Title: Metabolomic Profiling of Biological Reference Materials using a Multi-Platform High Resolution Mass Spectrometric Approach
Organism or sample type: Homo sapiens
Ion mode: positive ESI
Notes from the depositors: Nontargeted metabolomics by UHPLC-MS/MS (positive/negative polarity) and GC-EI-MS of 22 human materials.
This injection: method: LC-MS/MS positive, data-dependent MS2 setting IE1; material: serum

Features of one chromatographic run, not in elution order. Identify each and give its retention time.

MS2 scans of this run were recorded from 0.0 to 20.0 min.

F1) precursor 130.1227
56.050 | 3 C3H6N+ (loss of C4H10O)
57.070 | 7 C4H9+ (loss of C3H7NO)
60.045 | 66 C2H6NO+ (loss of C5H10)
71.086 | 7 C5H11+ (loss of C2H5NO)
71.930 | 3
74.097 | 7 C4H12N+ (loss of C3H4O)
84.044 | 38
84.081 | 46 C5H10N+ (loss of C2H6O)
86.006 | 5
88.968 | 3
97.008 | 26
107.062 | 3
120.024 | 7
130.123 | 100 precursor
-> Likely formula C7H15NO ([M+H]+, ion C7H16NO+). Estimated probability 0.91. Retention 11.2 min.
Ranked candidates for C7H15NO [M+H]+: N-(2-methylbutyl)acetamide, CCC(C)CNC(C)=O 0.11; N-pentylacetamide, CCCCCNC(C)=O 0.09; N-(3-Methylbutyl)acetamide, CC(=O)NCCC(C)C 0.07; other 0.73

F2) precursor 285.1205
86.096 | 48 C5H12N+
198.053 | 100 C10H9NNaO2+ (loss of C4H9NO)
226.047 | 30 C11H9NNaO3+ (loss of C3H9N)
285.121 | 77 precursor
-> Composition C14H18N2NaO3+; not identified further. Another ion of the same compound would help confirm this. Estimated probability 0.98. Retention 7.4 min.

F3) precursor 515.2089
70.029 | 15 C3H4NO+
72.081 | 100 C4H10N+
87.055 | 22 C3H7N2O+
214.035 | 10 C8H8NO6+
214.118 | 17 C9H16N3O3+
231.061 | 32 C8H11N2O6+
240.134 | 55 C11H18N3O3+
248.087 | 54 C8H14N3O6+
268.129 | 32 C12H18N3O4+
330.130 | 9 C13H20N3O7+
337.150 | 25
354.176 | 10
382.171 | 16
383.156 | 19 C16H23N4O7+
-> Likely formula C20H30N6O10 ([M+H]+, ion C20H31N6O10+). Likely class: Polypeptides. Estimated probability 0.98. Retention 7.5 min.
Ranked candidates for C20H30N6O10 [M+H]+: CC(C)C(NC(=O)CNC(=O)C1CCC(=O)N1)C(=O)NC(CC(N)=O)C(=O)NC(CC(=O)O)C(=O)O (in silico) 0.17; other 0.83

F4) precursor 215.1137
74.096 | 7 C4H12N+
115.086 | 11 C5H11N2O+
126.066 | 100 C5H8N3O+ (loss of C3H7NO2)
127.050 | 16 C5H7N2O2+ (loss of C3H8N2O)
158.092 | 15 C6H12N3O2+ (loss of C2H3NO)
215.113 | 15 precursor
-> Likely formula C8H14N4O3 ([M+H]+, ion C8H15N4O3+). Estimated probability 0.98. Retention 8.3 min.

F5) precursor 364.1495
72.081 | 3
152.056 | 4 C4H10NO5+
158.060 | 6 C10H8NO+
185.071 | 16 C11H9N2O+
201.065 | 5 C11H9N2O2+
201.090 | 5 C13H13O2+
219.076 | 100 C11H11N2O3+
238.135 | 5
247.045 | 3
247.071 | 75 C12H11N2O4+
257.127 | 7
300.134 | 3
302.150 | 10 C16H20N3O3+ (loss of CH2O3)
364.151 | 9 precursor
-> Likely formula C17H21N3O6 ([M+H]+, ion C17H22N3O6+). Estimated probability 0.75. Retention 7.9 min.
Ranked candidates for C17H21N3O6 [M+H]+: COC(=O)CCCNC(=O)Cn1cnc2cc(OC)c(OC)cc2c1=O 0.10; COc1cc2ncn(CC(=O)NC(C(=O)O)C(C)C)c(=O)c2cc1OC 0.10; other 0.80

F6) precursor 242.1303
57.070 | 4 C4H9+ (*C(C)(C)C)
168.057 | 100 C9H11ClN+ (loss of C4H10O)
186.068 | 33 C9H13ClNO+ (*NC(C)C(O)c1cccc(Cl)c1)
242.130 | 25 precursor
-> [M+H]+ of C13H20ClNO: threo-Dihydrobupropion, CC(NC(C)(C)C)C(O)c1cccc(Cl)c1. Likely class: Benzene and substituted derivatives. Estimated probability 0.97. Retention 11.0 min.
Ranked candidates for C13H20ClNO [M+H]+: threo-Dihydrobupropion, CC(NC(C)(C)C)C(O)c1cccc(Cl)c1 0.97; other 0.03

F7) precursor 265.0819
92.082 | 5
130.065 | 15 C9H8N+
146.060 | 18 C9H8NO+
157.076 | 11 C10H9N2+
158.060 | 100 C10H8NO+
173.071 | 25 C10H9N2O+ (loss of C2H4O4)
174.055 | 21 C10H8NO2+ (loss of C2H5NO3)
175.086 | 26 C10H11N2O+ (loss of C2H2O4)
201.066 | 30 C11H9N2O2+ (loss of CH2O2 + H2O)
202.050 | 83 C11H8NO3+ (loss of CH5NO2)
219.076 | 28 C11H11N2O3+ (loss of CH2O2)
229.060 | 8 C12H9N2O3+ (loss of 2 H2O)
247.071 | 12 C12H11N2O4+ (loss of H2O)
265.079 | 6 precursor
-> Likely formula C12H12N2O5 ([M+H]+, ion C12H13N2O5+). Estimated probability 0.98. Retention 7.4 min.
Ranked candidates for C12H12N2O5 [M+H]+: NC(CC1(C(=O)O)C(=O)Nc2ccccc21)C(=O)O (in silico) 0.15; other 0.85

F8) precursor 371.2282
84.081 | 6 C5H10N+
86.096 | 5 C5H12N+
121.121 | 3
129.054 | 4
129.102 | 100 C6H13N2O+
195.112 | 6
222.123 | 14 C11H16N3O2+
223.107 | 4
240.134 | 84 C11H18N3O3+
258.145 | 20 C11H20N3O4+
353.218 | 6 C17H29N4O4+ (loss of H2O)
371.229 | 59 precursor
-> Composition C17H31N4O5+; not identified further. Estimated probability 1.00. Retention 8.5 min.
Ranked candidates: Glu-Lys-Leu, CC(C)CC(NC(=O)C(CCCCN)NC(=O)C(N)CCC(=O)O)C(=O)O as [M+H-H2O]+ 0.06; CC(C)CC(NC(=O)C(CCCCN)NC(=O)C1CCC(=O)N1)C(=O)O as [M+H]+ (in silico) 0.04; Glu-Lys-Ile, CCC(C)C(NC(=O)C(CCCCN)NC(=O)C(N)CCC(=O)O)C(=O)O as [M+H-H2O]+ 0.04; other 0.86

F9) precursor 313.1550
120.081 | 100 C8H10N+
166.086 | 11 C9H12NO2+
313.159 | 12
-> [M+H]+ of C18H20N2O3: Phe-Phe, NC(Cc1ccccc1)C(=O)NC(Cc1ccccc1)C(=O)O, or an isomer much like it. Likely class: Carboxylic acids and derivatives. Estimated probability 0.95. Retention 10.9 min.
Ranked candidates for C18H20N2O3 [M+H]+: Phe-Phe, NC(Cc1ccccc1)C(=O)NC(Cc1ccccc1)C(=O)O 0.95; other 0.05

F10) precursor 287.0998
74.060 | 1
86.096 | 1
123.053 | 11 C4H8N2NaO+
129.102 | 1
144.099 | 1
151.048 | 4 C5H8N2NaO2+
152.032 | 3 C5H7NNaO3+
159.041 | 1
169.058 | 6 C5H10N2NaO3+
215.143 | 1
242.079 | 2
270.074 | 18 C13H13NNaO4+ (loss of NH3)
287.100 | 100 precursor
-> Level 2: Phenylacetylglutamine | C13H16N2O4 | [M+Na]+ | N=C(O)CCC(N=C(O)Cc1ccccc1)C(=O)O. Retention 9.2 min.

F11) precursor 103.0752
56.965 | 5
57.034 | 10 C3H5O+ (loss of C2H6O)
59.049 | 100 C3H7O+ (loss of C2H4O)
75.100 | 7
84.960 | 9
85.028 | 22
88.071 | 4
92.080 | 4
103.075 | 19 precursor
-> Composition C5H11O2+; not identified further. May be an in-source fragment. Estimated probability 1.00. Retention 9.9 min.

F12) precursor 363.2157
104.107 | 3
121.064 | 3 C8H9O+
147.117 | 3 C11H15+
163.112 | 26 C11H15O+
171.116 | 3 C13H15+
184.073 | 15 C9H12O4+•
267.174 | 9 C19H23O+ (loss of C2H8O4)
278.896 | 3
285.185 | 12 C19H25O2+ (loss of C2H6O3)
309.184 | 3 C21H25O2+ (loss of 3 H2O)
327.192 | 4
345.205 | 10 C21H29O4+ (loss of H2O)
363.216 | 100 precursor
-> Ion C21H31O5+; neutral C21H30O5, RDBE 7; structure open. Retention 11.6 min.

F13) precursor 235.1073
130.066 | 13 C9H8N+
157.076 | 12 C10H9N2+ (loss of C2H6O3)
158.059 | 4
160.076 | 3
162.055 | 5 C9H8NO2+ (loss of C3H7NO)
174.091 | 4 C11H12NO+ (loss of CH3NO2)
175.087 | 20 C10H11N2O+ (loss of C2H4O2)
176.071 | 5 C10H10NO2+ (loss of C2H5NO)
189.102 | 6 C11H13N2O+ (loss of CH2O2)
203.081 | 36 C11H11N2O2+ (loss of CH4O)
218.081 | 100 C12H12NO3+ (loss of NH3)
235.108 | 19 precursor
-> Composition C12H15N2O3+; not identified further. Estimated probability 1.00. Retention 8.6 min.

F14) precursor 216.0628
188.069 | 16 C9H11NNaO2+ (loss of CO)
193.004 | 7
216.063 | 100 precursor
-> Composition C10H11NNaO3+; not identified further. Another ion of the same compound would help confirm this. Estimated probability 0.94. Retention 10.2 min.

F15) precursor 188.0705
118.065 | 24 C8H8N+ (loss of C3H2O2)
132.081 | 7 C9H10N+ (loss of C2O2)
160.076 | 100 C10H10NO+ (loss of CO)
163.050 | 4
188.071 | 24 precursor
-> Composition C11H10NO2+; not identified further. Estimated probability 1.00. Retention 10.4 min.

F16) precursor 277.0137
74.024 | 14 C2H4NO2+
99.008 | 29 C4H3O3+
161.987 | 58 C6H6Cl2N+
187.966 | 18 C7H4Cl2NO+ (loss of C3H7NO2)
203.997 | 100 C8H8Cl2NO+ (loss of C2H3NO2)
213.982 | 74 C9H6Cl2NO+ (loss of CH5NO2)
217.977 | 45 C8H6Cl2NO2+ (loss of C2H5NO)
231.009 | 18 C9H9Cl2N2O+ (loss of CH2O2)
231.993 | 11 C9H8Cl2NO2+ (loss of CH3NO)
235.170 | 11
241.106 | 29
241.976 | 46 C10H6Cl2NO2+ (loss of H2O + NH3)
259.987 | 75 C10H8Cl2NO3+ (loss of NH3)
277.016 | 14 precursor
-> Likely formula C10H10Cl2N2O3 ([M+H]+, ion C10H11Cl2N2O3+). Estimated probability 0.99. Retention 10.2 min.
Ranked candidates for C10H10Cl2N2O3 [M+H]+: Nc1cc(Cl)c(Cl)cc1C(=O)CC(N)C(=O)O (in silico) 0.06; Nc1c(Cl)cc(Cl)cc1C(=O)CC(N)C(=O)O (in silico) 0.06; other 0.88

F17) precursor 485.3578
53.926 | 2
53.928 | 5
55.901 | 1
102.091 | 23 C5H12NO+
106.981 | 1
128.107 | 2 C7H14NO+
184.170 | 27 C11H22NO+
202.106 | 2 C9H16NO4+
302.197 | 5 C15H28NO5+
385.268 | 8
409.969 | 2
413.278 | 2
485.358 | 100 precursor
-> Likely formula C26H48N2O6 ([M+H]+, ion C26H49N2O6+). Estimated probability 0.97. Retention 7.7 min.
Ranked candidates for C26H48N2O6 [M+H]+: CC1(C)CC(OC(=O)CCC(=O)OC2CC(C)(C)N(CCO)C(C)(C)C2)CC(C)(C)N1CCO 0.49; CCON1C(C)(C)CC(OC(=O)CCC(=O)OC2CC(C)(C)N(OCC)C(C)(C)C2)CC1(C)C 0.05; other 0.46

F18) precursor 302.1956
62.060 | 6 C2H8NO+
102.091 | 79 C5H12NO+
123.117 | 20 C9H15+
128.107 | 2
184.170 | 2
302.196 | 100 precursor
-> Composition C15H28NO5+; not identified further. Estimated probability 1.00. Retention 7.8 min.

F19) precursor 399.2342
70.065 | 1 C4H8N+
112.087 | 2 C5H10N3+
115.087 | 1 C5H11N2O+
116.070 | 6 C5H10NO2+
129.054 | 1 C6H9O3+
158.092 | 19 C6H12N3O2+
175.119 | 13 C6H15N4O2+
197.128 | 7 C10H17N2O2+
225.123 | 2 C11H17N2O3+
311.208 | 2 C15H27N4O3+ (loss of C2H4N2O2)
339.202 | 1 C16H27N4O4+ (loss of CH4N2O)
357.213 | 1 C16H29N4O5+ (loss of CH2N2)
382.210 | 3
399.235 | 100 precursor
-> Likely formula C17H30N6O5 ([M+H]+, ion C17H31N6O5+). Estimated probability 0.99. Retention 7.8 min.
Ranked candidates for C17H30N6O5 [M+H]+: CC(C)CC(NC(=O)C1CCC(=O)N1)C(=O)NC(CCCN=C(N)N)C(=O)O 0.45; Pyroglutamylisoleucylarginine, CCC(C)C(NC(=O)C1CCC(=O)N1)C(=O)NC(CCCN=C(N)N)C(=O)O 0.12; other 0.43

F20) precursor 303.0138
108.942 | 3
202.003 | 7 C9H6ClNNaO+
205.015 | 3 C10H6ClN2O+ (loss of C2H3NaO3)
222.018 | 14 C10H7ClN2O2+•
257.189 | 10
285.184 | 6
285.983 | 2
303.014 | 100 precursor
-> Composition C12H9ClN2NaO4+; not identified further. Another ion of the same compound would help confirm this. Estimated probability 0.98. Retention 11.4 min.

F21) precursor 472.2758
70.065 | 17 C4H8N+
72.081 | 13 C4H10N+
86.096 | 7 C5H12N+
127.086 | 3
155.081 | 73 C7H11N2O2+
185.165 | 5 C10H21N2O+
213.160 | 6 C11H21N2O2+
219.134 | 7 C9H19N2O4+
226.155 | 17 C11H20N3O2+
254.150 | 100 C12H20N3O3+
339.239 | 20
367.234 | 24 C18H31N4O4+
454.266 | 4
472.276 | 37 precursor
-> Likely formula C21H37N5O7 ([M+H]+, ion C21H38N5O7+). Likely class: Polypeptides. Estimated probability 0.99. Retention 8.8 min.
Ranked candidates for C21H37N5O7 [M+H]+: CCC(C)C(NC(=O)C(NC(=O)CNC(=O)C1CCCN1)C(C)C)C(=O)NC(CO)C(=O)O (in silico) 0.10; CC(C)CC(NC(=O)C(NC(=O)CNC(=O)C1CCCN1)C(C)C)C(=O)NC(CO)C(=O)O (in silico) 0.04; other 0.86

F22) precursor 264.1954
58.065 | 100 C3H8N+ dimethyliminium
107.049 | 4 C7H7O+
201.127 | 4 C14H17O+ (loss of C2H9NO)
246.185 | 36 C16H24NO+ (loss of H2O)
264.196 | 32 precursor
-> [M+H]+, C16H25NO2, Oc1ccc(C(CN(C)C)C2(O)CCCCC2)cc1, Desvenlafaxine [level 2] Isomers are not excluded. Retention 9.6 min.

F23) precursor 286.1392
72.081 | 100 C4H10N+
84.044 | 12 C4H6NO+
97.853 | 6
118.086 | 70 C5H12NO2+
129.102 | 6 C6H13N2O+
141.066 | 7 C6H9N2O2+
169.061 | 23 C7H9N2O3+
175.107 | 23 C7H15N2O3+
224.884 | 7
240.134 | 15 C11H18N3O3+ (loss of CH2O2)
-> Likely formula C12H19N3O5 ([M+H]+, ion C12H20N3O5+). Likely class: Carboxylic acids and derivatives. Estimated probability 0.91. Retention 8.2 min.
Ranked candidates: CC(C)C(NC(=O)CNC(=O)C1CCC(=O)N1)C(=O)O as [M+H]+ (in silico) 0.19; Glu-Gly-Val, CC(C)C(NC(=O)CNC(=O)C(N)CCC(=O)O)C(=O)O as [M+H-H2O]+ 0.05; other 0.76

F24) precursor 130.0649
84.044 | 10
84.081 | 9
86.006 | 1
97.008 | 7
103.054 | 36 C8H7+ (loss of HCN)
120.023 | 1
130.065 | 100 precursor
-> Composition C9H8N+; not identified further. Estimated probability 0.98. Retention 10.2 min.

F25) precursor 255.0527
164.026 | 11 C9H7ClN+ (loss of C2H5NO3)
191.037 | 12 C10H8ClN2+ (loss of CH2O2 + H2O)
192.021 | 24 C10H7ClNO+ (loss of CH5NO2)
209.048 | 100 C10H10ClN2O+ (loss of CH2O2)
220.016 | 3
237.042 | 21 C11H10ClN2O2+ (loss of H2O)
238.027 | 4 C11H9ClNO3+ (loss of NH3)
255.053 | 31 precursor
-> Likely formula C11H11ClN2O3 ([M+H]+, ion C11H12ClN2O3+). Estimated probability 0.92. Retention 8.3 min.
Ranked candidates for C11H11ClN2O3 [M+H]+: NC(CC1C(=O)Nc2cccc(Cl)c21)C(=O)O (in silico) 0.10; NC(CC1C(=O)Nc2ccc(Cl)cc21)C(=O)O (in silico) 0.04; other 0.86

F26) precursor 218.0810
56.901 | 1
144.080 | 1
158.060 | 4 C10H8NO+ (loss of C2H4O2)
159.068 | 6 C10H9NO+•
173.083 | 3 C11H11NO+•
174.091 | 17 C11H12NO+ (loss of CO2)
176.070 | 23 C10H10NO2+ (loss of C2H2O)
185.047 | 4 C11H7NO2+•
190.051 | 1
200.071 | 3 C12H10NO2+ (loss of H2O)
218.081 | 100 precursor
-> Composition C12H12NO3+; not identified further. Estimated probability 0.98. Retention 8.5 min.

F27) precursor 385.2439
70.065 | 44 C4H8N+
72.081 | 24 C4H10N+
127.086 | 6 C6H11N2O+
129.102 | 5 C6H13N2O+
132.102 | 3
155.081 | 100 C7H11N2O2+
157.097 | 10 C7H13N2O2+
226.155 | 17 C11H20N3O2+
231.170 | 15 C11H23N2O3+
254.150 | 60 C12H20N3O3+
272.160 | 5 C12H22N3O4+
288.191 | 4 C13H26N3O4+ (loss of C5H7NO)
385.244 | 37 precursor
-> Likely formula C18H32N4O5 ([M+H]+, ion C18H33N4O5+). Estimated probability 0.99. Retention 9.3 min.
Ranked candidates for C18H32N4O5 [M+H]+: CC(C)CC(NC(=O)C(NC(=O)CNC(=O)C1CCCN1)C(C)C)C(=O)O (in silico) 0.10; CCC(C)C(NC(=O)C(NC(=O)CNC(=O)C1CCCN1)C(C)C)C(=O)O (in silico) 0.07; other 0.83

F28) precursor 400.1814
72.081 | 40 C4H10N+
87.055 | 10 C3H7N2O+
133.061 | 100 C4H9N2O3+
215.102 | 3
232.129 | 8 C9H18N3O4+
240.134 | 16 C11H18N3O3+
268.129 | 6 C12H18N3O4+
337.150 | 4
-> Likely formula C16H25N5O7 ([M+H]+, ion C16H26N5O7+). Estimated probability 0.95. Retention 7.4 min.

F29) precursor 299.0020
156.068 | 3
207.975 | 11 C9H7BrN+ (loss of C2H5NO3)
209.954 | 3
234.986 | 16 C10H8BrN2+ (loss of CH2O2 + H2O)
235.970 | 28 C10H7BrNO+ (loss of CH5NO2)
252.997 | 100 C10H10BrN2O+ (loss of CH2O2)
280.992 | 34 C11H10BrN2O2+ (loss of H2O)
281.976 | 5 C11H9BrNO3+ (loss of NH3)
299.003 | 28 precursor
-> Likely formula C11H11BrN2O3 ([M+H]+, ion C11H12BrN2O3+). Estimated probability 0.98. Retention 8.7 min.
Ranked candidates for C11H11BrN2O3 [M+H]+: NC(CC1C(=O)Nc2c(Br)cccc21)C(=O)O 0.16; NC(CC1C(=O)Nc2ccc(Br)cc21)C(=O)O (in silico) 0.09; NC(CC1C(=O)Nc2cc(Br)ccc21)C(=O)O (in silico) 0.03; other 0.72

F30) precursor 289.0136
197.987 | 15 C9H6Cl2N+ (loss of C2H5NO3)
224.998 | 36 C10H7Cl2N2+ (loss of CH2O2 + H2O)
225.982 | 45 C10H6Cl2NO+ (loss of CH5NO2)
243.008 | 100 C10H9Cl2N2O+ (loss of CH2O2)
253.977 | 4
271.003 | 65 C11H9Cl2N2O2+ (loss of H2O)
271.988 | 5 C11H8Cl2NO3+ (loss of NH3)
289.014 | 26 precursor
-> Likely formula C11H10Cl2N2O3 ([M+H]+, ion C11H11Cl2N2O3+). Estimated probability 0.95. Retention 9.5 min.
